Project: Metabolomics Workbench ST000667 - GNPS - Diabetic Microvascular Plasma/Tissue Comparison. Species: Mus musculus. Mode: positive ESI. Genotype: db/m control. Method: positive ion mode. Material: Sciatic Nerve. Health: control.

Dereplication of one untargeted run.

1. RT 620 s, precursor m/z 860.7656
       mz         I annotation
 563.4991     1.000
 575.4992     0.923
 561.4838     0.898
 860.7609     0.874
 587.4993     0.828
 601.5152     0.792 C39H69O4+
 589.5149     0.616
 573.4847     0.305 C37H65O4+
 843.7377     0.299
 577.5157     0.090 C37H69O4+
 603.5308     0.076 C39H71O4+
 263.2375     0.076 C18H31O+
 547.4680     0.063
 825.7239     0.053
 857.9931     0.042
 615.5317     0.038
 251.2363     0.031
 313.2735     0.027
Annotation: Level 4: C54H102NO6+.

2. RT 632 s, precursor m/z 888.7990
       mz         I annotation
 589.5137     1.000
 603.5292     0.685
 888.7927     0.648
 591.5285     0.589
 601.5140     0.580
 575.4995     0.386
 615.5309     0.295 C40H71O4+
 871.7689     0.248
 617.5457     0.238
 587.5004     0.061 C38H67O4+
 265.2522     0.049 C18H33O+
 339.2891     0.046 C21H39O3+
 885.9370     0.043
 573.4848     0.041 C37H65O4+
 263.2367     0.040
 577.5148     0.039
 853.7565     0.035
 561.4838     0.027
Annotation: Formula only (level 4): ion C56H106NO6+; adduct uncertain.

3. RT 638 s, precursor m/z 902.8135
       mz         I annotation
 603.5296     1.000
 902.8084     0.507
 885.7845     0.257
 601.5166     0.208 C39H69O4+
 605.5400     0.187
 575.5007     0.123 C37H67O4+
 629.5475     0.111 C41H73O4+
 605.3299     0.107
 604.5638     0.101 C39H74NO3+
 605.1389     0.101
 265.2530     0.076 C18H33O+
 339.2898     0.064 C21H39O3+
 604.9297     0.063
 899.9124     0.061
 631.5628     0.061 C41H75O4+
 604.9712     0.037
 577.5158     0.031
 867.7725     0.031
Annotation: Formula only (level 4): ion C57H108NO6+; adduct uncertain.

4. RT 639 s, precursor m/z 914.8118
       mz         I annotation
 914.8123     1.000 C58H108NO6+ (precursor)
 617.5468     0.320 C40H73O4+
 601.5136     0.264
 615.5303     0.244
 897.7869     0.101 C58H105O6+ (NH3 lost)
 603.5280     0.095
 599.5012     0.074 C39H67O4+
 605.5383     0.027
 629.5439     0.026
 619.5671     0.023 C40H75O4+
 575.5044     0.020 C37H67O4+
 339.2889     0.018 C21H39O3+
 265.2546     0.018 C18H33O+
 605.3287     0.013
 587.5056     0.012
 627.5206     0.012
 631.5694     0.012
 605.1393     0.012
Annotation: The ion is C58H108NO6+. Class: Glycerolipids.

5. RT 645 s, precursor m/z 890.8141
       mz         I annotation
 591.5304     1.000
 603.5305     0.662
 617.5463     0.559 C40H73O4+
 890.8096     0.535 C56H108NO6+ (precursor)
 577.5156     0.504 C37H69O4+
 589.5172     0.271 C38H69O4+
 575.5011     0.249 C37H67O4+
 605.5464     0.221 C39H73O4+
 593.5439     0.208
 619.5625     0.138 C40H75O4+
 873.7865     0.122 C56H105O6+ (NH3 lost)
 563.5018     0.065 C36H67O4+
 265.2528     0.055 C18H33O+
 887.9482     0.048
 631.5626     0.037
 339.2893     0.027
 593.1237     0.022
Annotation: Precursor ion composition C56H108NO6+; no structure assigned.

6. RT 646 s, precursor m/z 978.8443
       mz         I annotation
 978.8434     1.000 C63H112NO6+ (precursor)
 896.7690     0.512 C57H102NO6+ (C6H10 lost)
 633.5782     0.161 C41H77O4+
 631.5625     0.061 C41H75O4+
 961.8173     0.040 C63H109O6+ (NH3 lost)
 679.5563     0.025
 651.5380     0.025 C43H71O4+
 677.5499     0.023 C45H73O4+
 895.7651     0.018
 605.5487     0.017
 623.5020     0.015
 551.5002     0.015
 649.5228     0.014
 659.5969     0.013
 705.5875     0.012
Annotation: Precursor ion composition C63H112NO6+; no structure assigned.

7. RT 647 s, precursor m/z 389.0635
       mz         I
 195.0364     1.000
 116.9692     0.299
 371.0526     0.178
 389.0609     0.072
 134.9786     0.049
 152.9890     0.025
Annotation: Unknown.

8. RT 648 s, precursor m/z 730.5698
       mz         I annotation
 339.2893     1.000 C21H39O3+
 730.5688     0.848 C41H81NO7P+ (precursor)
 392.2908     0.436 C20H43NO4P+
 294.3156     0.046 C20H40N+
 712.5552     0.022
Annotation: The ion is C41H81NO7P+. Class: Glycerophospholipids.

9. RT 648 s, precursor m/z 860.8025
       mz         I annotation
 563.5384     1.000 C37H71O3+
 860.8011     0.641 C55H106NO5+ (precursor)
 561.5220     0.585 C37H69O3+
 587.5381     0.378 C39H71O3+
 843.7767     0.230
 589.5530     0.162
 601.5170     0.152
 575.5010     0.129
 573.4882     0.020
Annotation: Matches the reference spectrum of TG O-52:3: C55H102O5, ion [M+NH4]+. Class: ether triacylglycerol.

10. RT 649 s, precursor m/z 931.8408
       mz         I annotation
 931.8459     1.000 C58H111N2O6+ (precursor)
 632.5677     0.624 C40H74NO4+
 604.5361     0.367 C38H70NO4+
 631.5636     0.328
 603.5322     0.210
 914.8200     0.061 C58H108NO6+ (NH3 lost)
 630.5531     0.020
 634.5812     0.019
 602.5207     0.014
  59.0637     0.013
Annotation: Ion formula probably C58H111N2O6+. This ion alone may not settle the call.

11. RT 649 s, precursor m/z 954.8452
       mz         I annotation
 954.8436     1.000 C61H112NO6+ (precursor)
 937.8179     0.145 C61H109O6+ (NH3 lost)
 655.5634     0.129 C43H75O4+
 657.5796     0.118 C43H77O4+
 605.5471     0.090 C39H73O4+
 631.5630     0.081 C41H75O4+
 653.5457     0.072
 627.5330     0.056 C41H71O4+
 599.4997     0.045 C39H67O4+
 659.5933     0.040 C43H79O4+
 629.5469     0.028 C41H73O4+
 603.5337     0.026 C39H71O4+
 597.4852     0.018 C39H65O4+
 601.5175     0.017 C39H69O4+
 681.5768     0.016
 919.8074     0.016 C61H107O5+ (H2O + NH3 lost)
 633.5768     0.013
 625.5229     0.011 C41H69O4+
Annotation: Level 3: TG 58:5 | C61H108O6 | [M+NH4]+. Only the total of carbons and double bonds is known.

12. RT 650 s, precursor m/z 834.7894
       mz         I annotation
 537.5215     1.000 C35H69O3+
 561.5212     0.760 C37H69O3+
 834.7883     0.668 C53H104NO5+ (precursor)
 563.5366     0.228 C37H71O3+
 575.4988     0.225
 535.5073     0.203 C35H67O3+
 817.7494     0.105
 589.5523     0.080 C39H73O3+
 577.5163     0.053 C37H69O4+
 817.7796     0.045
 549.4997     0.043
Annotation: Ion C53H104NO5+, likely [M+NH4]+ of C53H100O5; structure open. Class: Glycerolipids.

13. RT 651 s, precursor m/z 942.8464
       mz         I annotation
 942.8427     1.000 C60H112NO6+ (precursor)
 645.5779     0.333 C42H77O4+
 643.5607     0.145
 599.5013     0.127 C39H67O4+
 925.8140     0.110
 629.5462     0.101 C41H73O4+
 601.5181     0.093 C39H69O4+
 615.5297     0.086
 631.5618     0.054 C41H75O4+
 603.5330     0.045 C39H71O4+
 617.5474     0.029 C40H73O4+
 627.5327     0.025 C41H71O4+
 647.5946     0.015 C42H79O4+
 657.5779     0.015 C43H77O4+
 671.5952     0.012
 907.8111     0.011
 619.5664     0.010
 263.2364     0.009
Annotation: The ion is C60H112NO6+. Class: Glycerolipids.

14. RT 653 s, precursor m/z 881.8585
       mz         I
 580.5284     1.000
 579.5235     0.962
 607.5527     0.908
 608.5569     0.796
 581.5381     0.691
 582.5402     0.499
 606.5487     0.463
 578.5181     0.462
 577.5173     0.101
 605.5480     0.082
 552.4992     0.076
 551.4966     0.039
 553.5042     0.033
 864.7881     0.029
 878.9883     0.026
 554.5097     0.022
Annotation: Unassigned.

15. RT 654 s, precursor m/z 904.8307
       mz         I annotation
 603.5292     1.000
 605.5439     0.998
 904.8227     0.543
 631.5605     0.450
 577.5145     0.398
 607.5582     0.242
 575.5001     0.195 C37H67O4+
 887.7996     0.184
 607.1578     0.083
 901.9197     0.075
 265.2526     0.074 C18H33O+
 633.5783     0.071 C41H77O4+
 606.9503     0.068
 607.3520     0.058
 606.5842     0.055 C39H76NO3+
 605.1398     0.045
 339.2890     0.039
 341.3048     0.035
Annotation: The ion is best explained as C57H110NO6+.

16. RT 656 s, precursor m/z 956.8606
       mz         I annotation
 956.8554     1.000 C61H114NO6+ (precursor)
 657.5775     0.734 C43H77O4+
 659.5930     0.703 C43H79O4+
 601.5160     0.641 C39H69O4+
 629.5471     0.539 C41H73O4+
 939.8325     0.367 C61H111O6+ (NH3 lost)
 631.5628     0.153 C41H75O4+
 685.6093     0.139 C45H81O4+
 573.4853     0.117 C37H65O4+
 603.5319     0.116 C39H71O4+
 683.5940     0.047 C45H79O4+
 921.8221     0.047 C61H109O5+ (H2O + NH3 lost)
 575.5006     0.046 C37H67O4+
 953.7825     0.041
 263.2367     0.035 C18H31O+
 599.4998     0.032 C39H67O4+
 655.5629     0.024
 627.5303     0.021
Annotation: [M+NH4]+ of TG 58:4, C61H110O6 (rule-based lipid annotation). Only the total of carbons and double bonds is known.

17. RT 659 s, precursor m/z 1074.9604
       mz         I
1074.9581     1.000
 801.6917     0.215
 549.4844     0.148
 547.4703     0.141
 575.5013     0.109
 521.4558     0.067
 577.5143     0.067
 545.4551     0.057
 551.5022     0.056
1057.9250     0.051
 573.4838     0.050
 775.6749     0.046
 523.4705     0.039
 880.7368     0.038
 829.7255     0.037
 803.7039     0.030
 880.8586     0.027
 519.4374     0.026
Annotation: Unassigned.

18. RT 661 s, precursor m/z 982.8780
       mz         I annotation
 982.8727     1.000 C63H116NO6+ (precursor)
 685.6105     0.336 C45H81O4+
 599.5009     0.202 C39H67O4+
 965.8470     0.159
 683.5937     0.085 C45H79O4+
 687.6255     0.054 C45H83O4+
 601.5154     0.037 C39H69O4+
 645.5789     0.014 C42H77O4+
 947.8348     0.013
 659.5963     0.012
 597.4899     0.011
 627.5333     0.009
 603.5320     0.009
 709.6083     0.009
 655.5676     0.009
 647.5930     0.008
 631.5633     0.008
 263.2365     0.008
Annotation: The ion is C63H116NO6+.

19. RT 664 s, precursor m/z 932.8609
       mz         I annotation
 633.5762     1.000
 932.8544     0.898
 605.5454     0.837
 631.5605     0.801
 659.5925     0.549
 603.5308     0.518 C39H71O4+
 577.5154     0.486 C37H69O4+
 915.8314     0.159 C59H111O6+ (NH3 lost)
 549.4858     0.068 C35H65O4+
 661.6084     0.068
 929.8604     0.058
 265.2524     0.039
 635.5927     0.036
 575.5004     0.024
 687.6227     0.023
Annotation: Formula only (level 4): ion C59H114NO6+; adduct uncertain.

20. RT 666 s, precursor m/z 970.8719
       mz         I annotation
 970.8764     1.000 C62H116NO6+ (precursor)
 673.6105     0.345 C44H81O4+
 599.5012     0.180 C39H67O4+
 953.8493     0.099 C62H113O6+ (NH3 lost)
 671.5942     0.082 C44H79O4+
 601.5157     0.049 C39H69O4+
 659.5940     0.032 C43H79O4+
 603.5317     0.027 C39H71O4+
 675.6260     0.022 C44H83O4+
 631.5626     0.022 C41H75O4+
 685.6103     0.018 C45H81O4+
 575.4996     0.015 C37H67O4+
 661.6058     0.014
 687.6307     0.013
 627.5370     0.009
 411.3853     0.007
 941.8538     0.007
Annotation: triacylglycerol; TG 59:4; C62H112O6; [M+NH4]+. Sum composition; the individual chains are not resolved.

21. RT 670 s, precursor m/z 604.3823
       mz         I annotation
 604.3834     1.000 C34H54NO8+ (precursor)
 263.1641     0.276 C16H23O3+
 531.2917     0.213 C30H43O8+ (C4H11N lost)
 177.1264     0.208 C12H17O+
 207.1118     0.125
 207.0992     0.122
 475.2303     0.025 C26H35O8+
  87.0476     0.011
Annotation: The ion is C34H54NO8+.

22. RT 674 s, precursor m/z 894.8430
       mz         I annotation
 894.8381     1.000
 621.5762     0.324
 607.5621     0.153 C39H75O4+
 579.5311     0.150 C37H71O4+
 593.5487     0.145 C38H73O4+
 551.5006     0.099 C35H67O4+
 549.5569     0.075 C37H73O2+
 649.6115     0.030 C42H81O4+
 565.5106     0.024
 523.4661     0.017
 635.5948     0.013
 594.5771     0.008
 879.7303     0.008
 537.4808     0.007
 509.4588     0.007
 877.7927     0.006
Annotation: Precursor ion composition C56H112NO6+; no structure assigned.

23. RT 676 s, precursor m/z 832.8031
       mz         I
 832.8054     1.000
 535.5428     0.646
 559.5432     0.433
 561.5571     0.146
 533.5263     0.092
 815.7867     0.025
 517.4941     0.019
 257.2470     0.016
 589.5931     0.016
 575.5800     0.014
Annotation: Unknown.

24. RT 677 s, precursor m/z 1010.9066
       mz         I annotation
1010.9036     1.000 C65H120NO6+ (precursor)
 713.6384     0.199
 993.8774     0.119
 599.4981     0.089
 711.6268     0.048 C47H83O4+
 715.6548     0.040
 687.6230     0.032
 627.5314     0.018 C41H71O4+
 928.8059     0.018
 664.6238     0.016 C42H82NO4+
 925.8057     0.015
 625.5154     0.014 C41H69O4+
 661.6096     0.014 C43H81O4+
 597.4842     0.012 C39H65O4+
 975.8675     0.011
 737.6417     0.010 C49H85O4+
 665.6290     0.008 C46H81O2+
 952.8295     0.008
Annotation: The ion is C65H120NO6+. Class: Glycerolipids.

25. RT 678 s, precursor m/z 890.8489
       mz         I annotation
 890.8420     1.000
 591.5679     0.940 C39H75O3+
 593.5834     0.873 C39H77O3+
 617.5826     0.574 C41H77O3+
 619.5995     0.270 C41H79O3+
 575.5002     0.203
 873.8209     0.194
 603.5299     0.133
 589.5497     0.104
 563.5331     0.045
 645.6139     0.034
 577.5109     0.026
 605.5504     0.023
 565.5508     0.019
Annotation: The ion is best explained as C57H112NO5+.

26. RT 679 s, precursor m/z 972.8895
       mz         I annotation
 972.8873     1.000 C62H118NO6+ (precursor)
 673.6080     0.296
 675.6239     0.279
 601.5158     0.271 C39H69O4+
 955.8600     0.051
 573.4789     0.034
 701.6381     0.026
 687.6255     0.023 C45H83O4+
 603.5316     0.017 C39H71O4+
 661.6144     0.013 C43H81O4+
 659.5923     0.012
 575.4963     0.010
 699.6219     0.010
 587.4985     0.009
 577.5151     0.009
 969.7549     0.009
 263.2349     0.008
 629.5463     0.007
Annotation: Formula only (level 4): ion C62H118NO6+; adduct uncertain.

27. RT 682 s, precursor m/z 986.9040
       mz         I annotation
 986.9006     1.000
 687.6226     0.771
 603.5308     0.552 C39H71O4+
 689.6399     0.123 C45H85O4+
 969.8784     0.109 C63H117O6+ (NH3 lost)
 575.4998     0.085 C37H67O4+
 685.6068     0.076
 659.5938     0.067 C43H79O4+
 713.6384     0.061
 631.5615     0.053
 715.6551     0.045 C47H87O4+
 601.5174     0.036 C39H69O4+
 265.2523     0.016
Annotation: Level 4: C63H120NO6+.

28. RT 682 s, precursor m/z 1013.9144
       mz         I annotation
1013.9209     1.000 C64H121N2O6+ (precursor)
 714.6384     0.152 C46H84NO4+
 716.6569     0.113 C46H86NO4+
 602.5187     0.074 C38H68NO4+
 713.6324     0.069
 630.5482     0.055 C40H72NO4+
 686.6096     0.054 C44H80NO4+
 996.8940     0.053 C64H118NO6+ (NH3 lost)
 601.5151     0.051
 715.6521     0.048 C42H87N2O6+
 687.6207     0.034 C40H83N2O6+
 603.5291     0.031 C34H71N2O6+
 629.5452     0.030 C36H73N2O6+
 685.6055     0.029 C40H81N2O6+
 604.5308     0.014
 688.6286     0.012 C44H82NO4+
 689.6463     0.008
 658.5786     0.007 C42H76NO4+
Annotation: Ion formula probably C64H121N2O6+. This ion alone may not settle the call.

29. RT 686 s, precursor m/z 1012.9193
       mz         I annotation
1012.9200     1.000 C65H122NO6+ (precursor)
 713.6420     0.263 C47H85O4+
 715.6568     0.247 C47H87O4+
 601.5166     0.229 C39H69O4+
 995.8945     0.072 C65H119O6+ (NH3 lost)
 629.5464     0.037 C41H73O4+
 685.6085     0.030 C45H81O4+
 603.5314     0.012 C39H71O4+
 741.6778     0.010
 687.6279     0.010
 573.4867     0.009
 977.8956     0.007
 599.5005     0.006
 263.2375     0.006
Annotation: Lipid: TG 62:4 (C65H118O6, [M+NH4]+). Sum composition; the individual chains are not resolved.
